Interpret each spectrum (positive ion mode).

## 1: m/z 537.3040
519.2934,100% C27H44NaO8+; 429.2616,32% C24H38NaO5+; 520.2968,27%;
537.3040,26% C27H46NaO9+ (precursor); 321.2048,22% C17H30NaO4+; 393.1889,21% C19H30NaO7+;
303.1939,19% C17H28NaO3+; 309.1312,13% C14H22NaO6+; 385.2719,10% C23H38NaO3+;
447.2721,9% C24H40NaO6+; 411.2002,7%; 430.2650,7%;
519.2292,7%; 519.1963,5%; 321.1690,5% C18H25O5+;
239.0897,5% C10H16NaO5+; 433.2201,4% C22H34NaO7+; 303.1586,4%
Assignment: C27H46NaO9+; most likely C27H46O9 as [M+Na]+. No structure assigned. Confidence 0.97. RT = 16.5 min

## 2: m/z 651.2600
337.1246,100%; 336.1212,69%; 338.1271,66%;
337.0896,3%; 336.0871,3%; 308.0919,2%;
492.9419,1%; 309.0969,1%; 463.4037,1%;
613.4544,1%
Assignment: Unassigned. RT = 15.7 min

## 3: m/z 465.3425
57.0334,100% C3H5O+; 115.0754,51% C6H11O2+; 59.0490,48% C3H7O+;
157.1228,33% C9H17O2+; 81.0697,29% C6H9+; 99.0803,27% C6H11O+;
97.0649,15% C6H9O+; 117.0905,11% C6H13O2+; 429.2893,7%;
135.0799,5% C9H11O+; 211.1463,5%
Assignment: C24H49O8+; most likely C24H48O8 as [M+H]+. No structure assigned. Class: Organooxygen compounds. Confidence 0.88. RT = 16.8 min.
Candidates, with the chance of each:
C=CCOCC(C)OCC(C)OCC(C)OCC(C)OCC(C)OCC(C)OCC(C)O as [M+H]+ (in silico), p=0.16
PPG (8), CC(O)COC(C)COC(C)COC(C)COC(C)COC(C)COC(C)COC(C)CO as [M+H-H2O]+, p=0.10
other, p=0.74

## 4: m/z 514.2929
184.0736,100% C5H15NO4P+; 104.1070,44% C5H14NO+; 86.0964,12% C5H12N+;
124.9999,8% C2H6O4P+; 60.0807,2%
Assignment: [M+H]+ of LPC 18:5, C26H44NO7P (rule-based lipid annotation). RT = 15.8 min

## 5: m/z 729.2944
281.0999,100% C12H18NaO6+; 367.1367,68% C16H24NaO8+; 195.0630,35% C8H12NaO4+;
453.1737,28% C20H30NaO10+; 299.1104,23% C12H20NaO7+; 385.1474,21% C16H26NaO9+;
213.0736,13% C8H14NaO5+; 471.1846,10%; 539.2104,8%;
557.2228,4%; 282.1034,3%; 368.1405,2%;
625.2593,1%; 643.2645,1%
Assignment: C32H50NaO17+; most likely C32H50O17 as [M+Na]+. No structure assigned. Class: Carboxylic acids and derivatives. Confidence 1.00. RT = 15.8 min.
Candidates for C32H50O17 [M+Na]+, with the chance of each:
CC(O)CC(=O)OC(C)CC(=O)OC(C)CC(=O)OC(C)CC(=O)OC(C)CC(=O)OC(C)CC(=O)OC(C)CC(=O)OC(C)CC(=O)O (in silico), p=0.23
other, p=0.77

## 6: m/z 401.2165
201.1125,100% C10H17O4+; 129.0548,60% C6H9O3+; 147.0655,32% C6H11O4+;
101.0597,19% C5H9O2+; 111.0441,17% C6H7O2+; 183.1020,13% C10H15O3+;
273.1701,7% C14H25O5+; 255.1594,6% C14H23O4+; 401.2194,5% C20H33O8+ (precursor);
83.0491,4% C5H7O+; 137.0964,3%; 165.0912,3%;
55.0541,2%; 109.1014,2%; 202.1157,2%;
155.1071,1%; 119.0856,1%
Assignment: Composition C20H33O8+; not identified further. Class: Carboxylic acids and derivatives. Confidence 1.00. RT = 16.5 min

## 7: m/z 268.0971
268.0972,100% C16H14NO3+ (precursor); 212.1073,15% C14H14NO+; 240.1031,3%;
184.1121,1% C13H14N+; 253.1029,1%; 222.0411,1%;
226.0962,1%
Assignment: Composition C16H14NO3+; not identified further. Class: Coumarins and derivatives. Confidence 0.94. RT = 16.0 min.
Candidates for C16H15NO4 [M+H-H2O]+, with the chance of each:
Coumarin 343, O=C(O)c1cc2cc3c4c(c2oc1=O)CCCN4CCC3, p=0.30
other, p=0.70

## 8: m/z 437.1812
149.0236,100% C8H5O3+; 253.1075,43% C13H17O5+; 69.0698,23% C5H9+;
185.0809,23% C9H13O4+; 235.0965,21% C13H15O4+; 99.0076,17% C4H3O3+;
167.0343,11% C8H7O4+; 217.0864,8% C13H13O3+; 321.1715,5%;
337.1418,3%; 153.0184,3%; 203.1070,3%;
135.0804,3%; 107.0854,3%; 161.0953,2%;
123.1168,2%; 175.0754,2%; 177.0898,2%
Assignment: Composition C22H29O9+; not identified further. Confidence 0.94. RT = 15.8 min.
Candidates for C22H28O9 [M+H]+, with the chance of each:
CC(C)(CO)COC(=O)c1ccc(C(=O)OCC(C)(C)COC(=O)C=CC(=O)O)cc1 (in silico), p=0.13
other, p=0.87

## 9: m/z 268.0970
268.0976,100% C16H14NO3+ (precursor); 212.1076,16% C14H14NO+; 240.1028,3% C15H14NO2+;
184.1123,2% C13H14N+; 213.1113,2%
Assignment: Composition C16H14NO3+; not identified further. Class: Coumarins and derivatives. Confidence 0.99. RT = 15.7 min.
Candidates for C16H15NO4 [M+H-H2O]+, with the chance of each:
Coumarin 343, O=C(O)c1cc2cc3c4c(c2oc1=O)CCCN4CCC3, p=0.30
other, p=0.70

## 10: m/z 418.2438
201.1124,100% C10H17O4+; 401.2175,35% C20H33O8+; 129.0548,24% C6H9O3+;
273.1700,18% C14H25O5+; 147.0655,16% C6H11O4+; 183.1019,10% C10H15O3+;
255.1594,9% C14H23O4+; 111.0441,7% C6H7O2+; 101.0595,5% C5H9O2+;
165.0919,3%; 137.0971,2%; 83.0495,1%;
191.1813,1%
Assignment: Composition C20H36NO8+; not identified further. Confidence 1.00. RT = 16.5 min

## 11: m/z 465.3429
57.0334,100% C3H5O+; 115.0755,61% C6H11O2+; 59.0490,46% C3H7O+;
157.1225,32% C9H17O2+; 99.0803,29% C6H11O+; 81.0698,24% C6H9+;
97.0649,20% C6H9O+; 117.0911,12% C6H13O2+; 75.0443,10% C3H7O2+;
135.0815,5%; 227.1451,4%
Assignment: Composition C24H49O8+; not identified further. Class: Organooxygen compounds. Confidence 0.99. RT = 16.6 min

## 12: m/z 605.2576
489.1741,100% C23H30NaO10+; 391.1736,58% C19H28NaO7+; 373.0898,31% C17H18NaO8+;
351.1808,28% C19H27O6+; 255.0840,23% C10H16NaO6+; 403.1720,14% C20H28NaO7+;
149.0238,14% C8H5O3+; 207.0660,12% C11H11O4+; 257.0794,11% C13H14NaO4+;
489.1176,8%; 305.1018,7% C16H17O6+; 235.0980,6%;
217.0878,5%; 225.0750,5% C11H13O5+; 373.1681,5%;
161.0961,5% C11H13O+; 203.1077,5% C13H15O2+; 95.0856,5% C7H11+
Assignment: C29H42NaO12+; most likely C29H42O12 as [M+Na]+. No structure assigned. Confidence 0.92. RT = 16.4 min

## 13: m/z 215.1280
129.0548,100% C6H9O3+; 215.1280,56% C11H19O4+ (precursor); 115.0755,34% C6H11O2+;
111.0441,27% C6H7O2+; 161.0812,25% C7H13O4+; 143.0706,23% C7H11O3+;
97.0649,7% C6H9O+; 83.0490,6% C5H7O+; 55.0542,5% C4H7+;
147.0657,5% C6H11O4+; 187.1119,3%; 73.0647,3%;
173.0966,2%; 101.0595,2%; 159.1172,2%;
159.0809,2%; 169.1022,2%; 187.0752,2%
Assignment: Composition C11H19O4+; not identified further. Confidence 0.99. RT = 16.1 min

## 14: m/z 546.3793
236.1499,100% C10H22NO5+; 144.1023,37% C7H14NO2+; 100.1122,33% C6H14N+;
162.1129,20% C7H16NO3+; 237.1531,11%; 218.1391,8% C10H20NO4+;
104.1071,8%; 93.0700,6% C7H9+; 58.0651,6% C3H8N+;
91.0543,6% C7H7+; 79.0543,5% C6H7+; 105.0700,5% C8H9+;
131.0860,5% C10H11+; 119.0858,4% C9H11+; 67.0542,4%;
95.0856,4%; 200.1286,4%; 81.0700,3%
Assignment: LDGTS 22:6, C32H51NO6, [M+H]+; lyso-DGTS or lyso-DGTA betaine lipid by its class-specific fragments. Double-bond position and branching are not determined. RT = 16.8 min

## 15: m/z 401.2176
201.1125,100% C10H17O4+; 129.0548,64% C6H9O3+; 147.0655,31% C6H11O4+;
101.0597,20% C5H9O2+; 111.0441,19% C6H7O2+; 183.1019,11% C10H15O3+;
202.1158,7%; 273.1701,7% C14H25O5+; 255.1595,5% C14H23O4+;
401.2190,5% C20H33O8+ (precursor); 83.0491,5% C5H7O+; 137.0964,3%;
165.0914,3%; 55.0542,3%; 130.0582,3%;
109.1013,2%; 155.1069,1%; 148.0688,1%
Assignment: Composition C20H33O8+; not identified further. Class: Carboxylic acids and derivatives. Confidence 1.00. RT = 16.7 min

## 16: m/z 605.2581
489.1733,100% C23H30NaO10+; 391.1732,57% C19H28NaO7+; 373.0892,35% C17H18NaO8+;
255.0840,31% C10H16NaO6+; 351.1807,26% C19H27O6+; 149.0235,16% C8H5O3+;
403.1720,13% C20H28NaO7+; 323.1458,10% C15H24NaO6+; 207.0649,10% C11H11O4+;
373.1573,10%; 193.0502,8% C10H9O4+; 225.0728,8% C9H14NaO5+;
489.1153,7%; 305.1010,6% C16H17O6+; 257.0790,6% C13H14NaO4+;
353.1584,6%; 217.0857,6% C13H13O3+; 157.0833,5% C6H14NaO3+
Assignment: C29H42NaO12+; most likely C29H42O12 as [M+Na]+. No structure assigned. Confidence 0.94. RT = 16.4 min

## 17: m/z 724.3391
69.0334,100% C4H5O+; 155.0705,43% C8H11O3+; 87.0440,12% C4H7O2+;
173.0809,7% C8H13O4+; 105.0544,3%; 191.0910,3%;
131.0231,3%; 300.6927,2%; 382.8142,2%;
399.4555,2%; 224.0695,2%; 131.9826,2%;
127.9893,2%; 109.9646,2%; 249.2848,2%;
135.9665,2%; 169.0841,2%
Assignment: C32H54NO17+; most likely C32H50O17 as [M+NH4]+. No structure assigned. Class: Carboxylic acids and derivatives. Confidence 0.96. RT = 15.8 min.
Candidates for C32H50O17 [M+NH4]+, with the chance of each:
CC(O)CC(=O)OC(C)CC(=O)OC(C)CC(=O)OC(C)CC(=O)OC(C)CC(=O)OC(C)CC(=O)OC(C)CC(=O)OC(C)CC(=O)O (in silico), p=0.23
other, p=0.77

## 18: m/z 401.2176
201.1128,100% C10H17O4+; 129.0550,67% C6H9O3+; 147.0657,31% C6H11O4+;
101.0599,21% C5H9O2+; 111.0443,21% C6H7O2+; 183.1022,11% C10H15O3+;
202.1162,9%; 273.1705,6% C14H25O5+; 83.0492,5% C5H7O+;
255.1600,5% C14H23O4+; 401.2190,5% C20H33O8+ (precursor); 130.0584,3%;
137.0965,3%; 165.0915,3%; 55.0542,3%;
109.1014,2%; 148.0691,2%; 155.1071,1%
Assignment: Composition C20H33O8+; not identified further. Class: Carboxylic acids and derivatives. Confidence 1.00. RT = 16.6 min

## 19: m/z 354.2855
103.0753,100% C5H11O2+; 87.0440,15% C4H7O2+; 59.0490,11% C3H7O+;
119.0704,5% C5H11O3+; 163.1331,5% C8H19O3+; 101.0961,5% C6H13O+;
89.0597,4%; 107.0703,3%; 83.0855,1%;
104.0785,1%; 55.0540,1%
Assignment: C17H40NO6+; most likely C17H36O6 as [M+NH4]+. No structure assigned. Class: Organooxygen compounds. Confidence 0.94. RT = 16.9 min.
Candidates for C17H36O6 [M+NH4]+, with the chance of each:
CCCCOCCOCCOCOCCOCCOCCCC, p=0.42
other, p=0.58

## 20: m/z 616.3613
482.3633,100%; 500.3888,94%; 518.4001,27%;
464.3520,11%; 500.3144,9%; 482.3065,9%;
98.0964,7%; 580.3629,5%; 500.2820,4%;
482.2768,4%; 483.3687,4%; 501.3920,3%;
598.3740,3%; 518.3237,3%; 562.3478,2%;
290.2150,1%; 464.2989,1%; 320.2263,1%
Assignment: No confident match or formula. RT = 15.9 min

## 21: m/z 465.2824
447.2721,100% C24H40NaO6+; 465.2832,84% C24H42NaO7+ (precursor); 321.2058,43% C19H29O4+;
321.1692,27%; 303.1936,15% C17H28NaO3+; 104.1070,10%;
339.1786,10% C16H28NaO6+; 361.1984,7% C19H30NaO5+; 359.2559,7% C21H36NaO3+;
447.2200,5%; 447.1942,4%; 237.1101,4%;
377.2672,4%; 105.1103,4%; 132.1023,3%;
167.1044,3%; 195.0990,3%; 251.1624,2%
Assignment: C24H42NaO7+; most likely C24H42O7 as [M+Na]+. No structure assigned. Confidence 0.97. RT = 16.2 min

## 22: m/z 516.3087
184.0735,100% C5H15NO4P+; 104.1069,40% C5H14NO+; 86.0963,11% C5H12N+;
124.9999,5% C2H6O4P+; 60.0806,2%; 131.1176,1%;
114.0914,1%; 258.1096,1%; 498.3083,1%
Assignment: Lipid: LPC 18:4 (C26H46NO7P, [M+H]+). The chain is known only by its carbons and double bonds. RT = 16.3 min

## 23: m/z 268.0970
268.0976,100% C16H14NO3+ (precursor); 212.1076,17% C14H14NO+; 240.1027,3% C15H14NO2+;
213.1107,1%; 184.1121,1% C13H14N+
Assignment: Composition C16H14NO3+; not identified further. Class: Coumarins and derivatives. Confidence 0.99. RT = 15.7 min.
Candidates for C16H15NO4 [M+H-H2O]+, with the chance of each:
Coumarin 343, O=C(O)c1cc2cc3c4c(c2oc1=O)CCCN4CCC3, p=0.30
other, p=0.70

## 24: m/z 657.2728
281.0999,100% C12H18NaO6+; 295.1155,74% C13H20NaO6+; 381.1523,56% C17H26NaO8+;
195.0630,49% C8H12NaO4+; 299.1104,42% C12H20NaO7+; 367.1367,36% C16H24NaO8+;
385.1473,32% C16H26NaO9+; 209.0787,30% C9H14NaO4+; 213.0736,26% C8H14NaO5+;
467.1892,23% C21H32NaO10+; 471.1837,13% C20H32NaO11+; 553.2264,7%;
282.1033,7%; 382.1558,6%; 296.1194,6%;
453.1731,5% C20H30NaO10+; 368.1399,4%; 386.1508,3%
Assignment: C29H46NaO15+; most likely C29H46O15 as [M+Na]+. No structure assigned. Class: Carboxylic acids and derivatives. Confidence 0.99. RT = 16.8 min.
Candidates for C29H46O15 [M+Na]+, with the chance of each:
COC(=O)CC(C)OC(=O)CC(C)OC(=O)CC(C)OC(=O)CC(C)OC(=O)CC(C)OC(=O)CC(C)OC(=O)CC(C)O (in silico), p=0.18
other, p=0.82

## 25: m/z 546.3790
236.1495,100% C10H22NO5+; 144.1020,36% C7H14NO2+; 100.1120,34% C6H14N+;
162.1126,20% C7H16NO3+; 104.1069,11%; 237.1530,10%;
218.1388,7% C10H20NO4+; 58.0650,7% C3H8N+; 93.0697,6% C7H9+;
91.0542,6% C7H7+; 119.0856,5% C9H11+; 95.0853,4% C7H11+;
200.1282,4% C10H18NO3+; 132.1021,4% C6H14NO2+; 131.0858,4% C10H11+;
79.0541,4% C6H7+; 385.2747,4%; 67.0542,4%
Assignment: Lipid: LDGTS 22:6 (C32H51NO6, [M+H]+). Double-bond position and branching are not determined. RT = 16.8 min

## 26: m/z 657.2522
541.1690,100% C26H30NaO11+; 375.1421,56% C18H24NaO7+; 403.1743,38%;
305.1001,36% C14H18NaO6+; 277.0691,29% C12H14NaO6+; 425.0862,17%;
149.0234,12% C8H5O3+; 193.0493,10% C10H9O4+; 541.1022,7%;
217.0859,6% C13H13O3+; 143.0336,4% C6H7O4+
Assignment: C32H42NaO13+; most likely C32H42O13 as [M+Na]+. No structure assigned. Confidence 0.95. RT = 16.1 min

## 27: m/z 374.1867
374.1869,100% C23H24N3O2+ (precursor); 283.1322,71% C16H17N3O2+•; 282.1245,12% C16H16N3O2+;
356.1764,11% C23H22N3O+; 224.0949,7% C14H12N2O+•; 329.1529,7%;
268.1215,4%; 239.1058,4%; 342.1606,3% C22H20N3O+;
330.1570,2%; 250.1107,2%; 237.1027,2%;
343.1646,1%; 328.1442,1%; 106.0673,1%;
252.1153,1%; 223.1247,1%; 328.1818,1%
Assignment: C23H24N3O2+; most likely C23H23N3O2 as [M+H]+. No structure assigned. Confidence 0.99. RT = 16.9 min

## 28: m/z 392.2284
215.1280,100% C11H19O4+; 129.0547,16% C6H9O3+; 161.0811,12% C7H13O4+;
143.0704,8% C7H11O3+; 115.0755,5% C6H11O2+; 111.0442,5% C6H7O2+;
147.0651,2%; 149.0232,2%; 183.1022,1%;
97.0653,1%; 384.0051,1%
Assignment: C18H34NO8+; most likely C18H30O8 as [M+NH4]+. No structure assigned. Confidence 0.99. RT = 16.0 min

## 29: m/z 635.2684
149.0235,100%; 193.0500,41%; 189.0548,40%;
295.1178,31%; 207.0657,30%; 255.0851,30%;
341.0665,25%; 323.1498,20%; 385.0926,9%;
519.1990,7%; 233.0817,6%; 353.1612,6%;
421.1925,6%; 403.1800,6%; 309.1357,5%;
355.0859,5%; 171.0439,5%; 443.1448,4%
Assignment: Not annotated. RT = 15.9 min

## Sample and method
Source given for the study: environmental samples
Mass spectrometer: Q Exactive
Study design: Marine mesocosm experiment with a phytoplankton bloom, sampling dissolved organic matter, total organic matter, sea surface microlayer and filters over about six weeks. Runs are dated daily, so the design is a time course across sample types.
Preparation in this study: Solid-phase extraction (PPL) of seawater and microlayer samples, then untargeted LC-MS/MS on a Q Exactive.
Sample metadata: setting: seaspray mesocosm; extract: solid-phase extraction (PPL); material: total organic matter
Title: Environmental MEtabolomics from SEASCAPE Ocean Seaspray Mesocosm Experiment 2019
